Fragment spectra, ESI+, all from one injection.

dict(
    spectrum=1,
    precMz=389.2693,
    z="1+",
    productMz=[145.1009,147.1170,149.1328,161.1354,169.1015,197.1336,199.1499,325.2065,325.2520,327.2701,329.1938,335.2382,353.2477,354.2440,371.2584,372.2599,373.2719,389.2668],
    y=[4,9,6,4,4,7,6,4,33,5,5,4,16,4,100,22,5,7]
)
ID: Ion C24H37O4+, likely [M+H]+ of C24H36O4; structure open. (p = 0.93). RT = 305 s.
Assigned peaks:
  145.1009 C11H13+
  147.1170 C11H15+
  149.1328 C11H17+
  169.1015 C13H13+
  325.2520 C23H33O+ (CH2O2 + H2O lost)
  335.2382 C24H31O+ (3 H2O lost)
  353.2477 C24H33O2+ (2 H2O lost)
  371.2584 C24H35O3+ (H2O lost)
  389.2668 C24H37O4+ precursor
Structure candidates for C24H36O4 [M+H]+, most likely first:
  3,12-Diketocholanic acid, CC(CCC(=O)O)C1CCC2C3CCC4CC(=O)CCC4(C)C3CC(=O)C12C 0.31
  none of these 0.69

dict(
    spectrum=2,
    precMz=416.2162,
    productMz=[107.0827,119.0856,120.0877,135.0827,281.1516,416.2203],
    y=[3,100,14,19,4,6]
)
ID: Not annotated. RT = 310 s

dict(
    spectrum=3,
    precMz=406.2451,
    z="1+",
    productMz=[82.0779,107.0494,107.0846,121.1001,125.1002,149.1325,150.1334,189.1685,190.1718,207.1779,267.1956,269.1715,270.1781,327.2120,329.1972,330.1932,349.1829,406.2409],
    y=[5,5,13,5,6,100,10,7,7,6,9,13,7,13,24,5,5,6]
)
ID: Ion C19H36NO8+, likely [M+NH4]+ of C19H32O8; structure open. Class: Carboxylic acids and derivatives. (p = 0.94). RT = 311 s.
Assigned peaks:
  107.0494 C7H7O+
  107.0846 C8H11+
  121.1001 C9H13+
  149.1325 C11H17+
  267.1956 C16H27O3+
  329.1972 C17H29O6+ (C2H7NO2 lost)
  349.1829 C16H29O8+ (C3H7N lost)
  406.2409 C19H36NO8+ precursor

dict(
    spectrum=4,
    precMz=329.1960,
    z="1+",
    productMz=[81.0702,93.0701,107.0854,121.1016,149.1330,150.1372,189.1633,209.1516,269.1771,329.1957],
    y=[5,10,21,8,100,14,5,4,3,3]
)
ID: Ion C17H29O6+, likely [M+H]+ of C17H28O6; structure open. Class: Carboxylic acids and derivatives. (p = 0.90). RT = 311 s.
Assigned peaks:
  81.0702 C6H9+
  93.0701 C7H9+
  107.0854 C8H11+
  121.1016 C9H13+
  149.1330 C11H17+
  189.1633 C14H21+
  329.1957 C17H29O6+ precursor

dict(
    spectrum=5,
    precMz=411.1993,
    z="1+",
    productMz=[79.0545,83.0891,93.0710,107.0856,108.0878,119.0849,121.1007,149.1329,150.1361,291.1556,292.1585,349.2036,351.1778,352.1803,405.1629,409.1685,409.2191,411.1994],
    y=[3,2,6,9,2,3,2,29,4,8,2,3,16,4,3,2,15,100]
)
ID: Ion C19H32NaO8+, likely [M+Na]+ of C19H32O8; structure open. Class: Carboxylic acids and derivatives. (p = 0.95). RT = 311 s.
Assigned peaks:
  79.0545 C6H7+
  107.0856 C8H11+
  119.0849 C9H11+
  121.1007 C9H13+
  149.1329 C11H17+
  291.1556 C15H24NaO4+
  351.1778 C17H28NaO6+ (C2H4O2 lost)
  411.1994 C19H32NaO8+ precursor

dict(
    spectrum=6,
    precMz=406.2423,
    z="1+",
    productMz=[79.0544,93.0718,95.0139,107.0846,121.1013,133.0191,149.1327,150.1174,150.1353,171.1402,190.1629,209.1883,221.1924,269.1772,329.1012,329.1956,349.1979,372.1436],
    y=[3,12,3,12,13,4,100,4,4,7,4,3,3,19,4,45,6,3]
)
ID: Ion C19H36NO8+, likely [M+NH4]+ of C19H32O8; structure open. Class: Carboxylic acids and derivatives. (p = 0.94). RT = 313 s.
Assigned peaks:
  107.0846 C8H11+
  121.1013 C9H13+
  149.1327 C11H17+
  269.1772 C18H23NO+•
  329.1956 C17H29O6+ (C2H7NO2 lost)

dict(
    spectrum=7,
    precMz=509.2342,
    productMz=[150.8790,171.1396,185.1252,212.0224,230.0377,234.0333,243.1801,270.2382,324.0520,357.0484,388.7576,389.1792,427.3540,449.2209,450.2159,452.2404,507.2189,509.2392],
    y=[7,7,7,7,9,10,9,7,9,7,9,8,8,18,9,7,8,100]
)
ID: No confident match or formula. RT = 319 s

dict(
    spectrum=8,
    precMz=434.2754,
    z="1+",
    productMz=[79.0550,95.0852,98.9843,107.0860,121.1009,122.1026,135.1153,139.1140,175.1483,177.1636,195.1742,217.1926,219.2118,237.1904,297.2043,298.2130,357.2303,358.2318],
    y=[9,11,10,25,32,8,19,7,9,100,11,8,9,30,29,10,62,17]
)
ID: Ion C21H40NO8+, likely [M+NH4]+ of C21H36O8; structure open. Class: Carboxylic acids and derivatives. (p = 0.95). RT = 340 s.
Assigned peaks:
  79.0550 C6H7+
  95.0852 C7H11+
  107.0860 C8H11+
  121.1009 C9H13+
  175.1483 C13H19+
  177.1636 C13H21+
  195.1742 C13H23O+
  297.2043 C17H29O4+
Structure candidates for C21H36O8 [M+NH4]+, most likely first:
  [7-acetyloxy-4,4-bis(3-acetyloxypropyl)heptyl] acetate, CC(=O)OCCCC(CCCOC(C)=O)(CCCOC(C)=O)CCCOC(C)=O 0.07
  [(2S,3S,4R)-2,3,4-triacetyloxytridecyl] acetate, CCCCCCCCCC(OC(C)=O)C(OC(C)=O)C(COC(C)=O)OC(C)=O 0.05
  none of these 0.88

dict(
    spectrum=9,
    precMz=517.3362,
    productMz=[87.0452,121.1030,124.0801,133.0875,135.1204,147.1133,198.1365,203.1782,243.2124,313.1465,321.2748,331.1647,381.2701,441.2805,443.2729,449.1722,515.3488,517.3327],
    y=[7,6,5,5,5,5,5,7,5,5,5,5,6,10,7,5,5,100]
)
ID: No confident match or formula. RT = 355 s

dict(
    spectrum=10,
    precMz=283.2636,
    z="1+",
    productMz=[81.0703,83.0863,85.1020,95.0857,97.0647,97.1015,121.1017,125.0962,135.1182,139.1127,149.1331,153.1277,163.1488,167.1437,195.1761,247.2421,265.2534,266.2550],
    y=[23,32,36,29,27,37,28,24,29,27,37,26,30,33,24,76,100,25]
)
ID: The ion is C18H35O2+. (p = 1.00). RT = 385 s.
Assigned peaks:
  81.0703 C6H9+
  83.0863 C6H11+
  85.1020 C6H13+
  95.0857 C7H11+
  97.0647 C6H9O+
  97.1015 C7H13+
  121.1017 C9H13+
  125.0962 C8H13O+
  149.1331 C11H17+
  153.1277 C10H17O+
  167.1437 C11H19O+
  247.2421 C18H31+ (2 H2O lost)
  265.2534 C18H33O+ (H2O lost)

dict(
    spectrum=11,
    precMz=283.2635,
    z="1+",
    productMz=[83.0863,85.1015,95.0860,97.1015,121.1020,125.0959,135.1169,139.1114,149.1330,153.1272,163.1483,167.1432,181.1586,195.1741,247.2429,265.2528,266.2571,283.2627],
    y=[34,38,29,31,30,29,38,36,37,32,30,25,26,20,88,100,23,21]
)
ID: The ion is C18H35O2+. (p = 1.00). RT = 386 s.
Assigned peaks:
  83.0863 C6H11+
  85.1015 C6H13+
  95.0860 C7H11+
  97.1015 C7H13+
  125.0959 C8H13O+
  135.1169 C10H15+
  139.1114 C9H15O+
  149.1330 C11H17+
  153.1272 C10H17O+
  167.1432 C11H19O+
  181.1586 C12H21O+
  195.1741 C13H23O+ (C5H12O lost)
  247.2429 C18H31+ (2 H2O lost)
  265.2528 C18H33O+ (H2O lost)
  283.2627 C18H35O2+ precursor

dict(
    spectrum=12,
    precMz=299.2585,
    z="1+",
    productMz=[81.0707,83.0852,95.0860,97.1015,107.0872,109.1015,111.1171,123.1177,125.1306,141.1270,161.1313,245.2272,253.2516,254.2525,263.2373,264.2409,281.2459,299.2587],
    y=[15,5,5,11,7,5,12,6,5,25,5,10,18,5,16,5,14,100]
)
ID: The ion is C18H35O3+. (p = 1.00). RT = 396 s.
Assigned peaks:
  81.0707 C6H9+
  83.0852 C6H11+
  95.0860 C7H11+
  97.1015 C7H13+
  109.1015 C8H13+
  111.1171 C8H15+
  141.1270 C9H17O+
  161.1313 C12H17+
  245.2272 C18H29+ (3 H2O lost)
  253.2516 C17H33O+ (CH2O2 lost)
  263.2373 C18H31O+ (2 H2O lost)
  281.2459 C18H33O2+ (H2O lost)
  299.2587 C18H35O3+ precursor

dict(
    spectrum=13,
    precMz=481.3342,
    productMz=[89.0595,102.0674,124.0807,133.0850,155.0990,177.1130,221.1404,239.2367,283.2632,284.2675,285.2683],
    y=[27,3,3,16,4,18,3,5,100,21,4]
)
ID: Not annotated. RT = 439 s

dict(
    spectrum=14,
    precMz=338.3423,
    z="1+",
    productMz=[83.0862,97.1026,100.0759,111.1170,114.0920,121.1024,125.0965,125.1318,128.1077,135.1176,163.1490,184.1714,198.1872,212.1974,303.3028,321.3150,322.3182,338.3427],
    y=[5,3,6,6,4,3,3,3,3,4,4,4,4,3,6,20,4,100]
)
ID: Ion C22H44NO+, likely [M+H]+ of C22H43NO; structure open. Class: Fatty Acyls. (p = 0.97). RT = 500 s.
Assigned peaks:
  83.0862 C6H11+
  100.0759 C5H10NO+
  111.1170 C8H15+
  114.0920 C6H12NO+
  125.0965 C8H13O+
  125.1318 C9H17+
  128.1077 C7H14NO+
  303.3028 C22H39+ (H2O + NH3 lost)
  321.3150 C22H41O+ (NH3 lost)
  338.3427 C22H44NO+ precursor

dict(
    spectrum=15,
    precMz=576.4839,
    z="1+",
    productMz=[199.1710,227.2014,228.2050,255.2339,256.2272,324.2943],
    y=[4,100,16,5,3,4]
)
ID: The ion is C32H66NO7+. This ion alone may not settle the call. (p = 0.91). RT = 551 s.
Assigned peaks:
  227.2014 C14H27O2+

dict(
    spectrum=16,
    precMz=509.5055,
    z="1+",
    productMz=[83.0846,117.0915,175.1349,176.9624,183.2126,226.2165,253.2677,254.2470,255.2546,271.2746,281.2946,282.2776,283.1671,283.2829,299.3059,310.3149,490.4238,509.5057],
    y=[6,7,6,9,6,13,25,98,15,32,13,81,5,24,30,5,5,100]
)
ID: Ion C32H65N2O2+, likely [M+H]+ of C32H64N2O2; structure open. Class: Fatty Acyls. (p = 0.92). RT = 579 s.
Assigned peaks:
  83.0846 C6H11+
  117.0915 C6H13O2+
  226.2165 C14H28NO+
  254.2470 C16H32NO+
  271.2746 C16H35N2O+
  281.2946 C18H37N2+
  282.2776 C18H36NO+
  299.3059 C18H39N2O+
  509.5057 C32H65N2O2+ precursor
Structure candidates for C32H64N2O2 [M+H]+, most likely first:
  N-[2-(tetradecanoylamino)ethyl]hexadecanamide, CCCCCCCCCCCCCCCC(=O)NCCNC(=O)CCCCCCCCCCCCC 0.50
  none of these 0.50

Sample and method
Sample origin: Homo sapiens
Acquired on: maXis impact HD
Study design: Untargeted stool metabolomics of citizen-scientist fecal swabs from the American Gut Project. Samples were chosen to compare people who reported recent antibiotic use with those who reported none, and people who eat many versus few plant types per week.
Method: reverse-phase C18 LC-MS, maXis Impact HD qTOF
Extract: 90% ethanol-water
Material: stool (fecal swab)
Data set: American Gut Phase 1 - Metabolomics
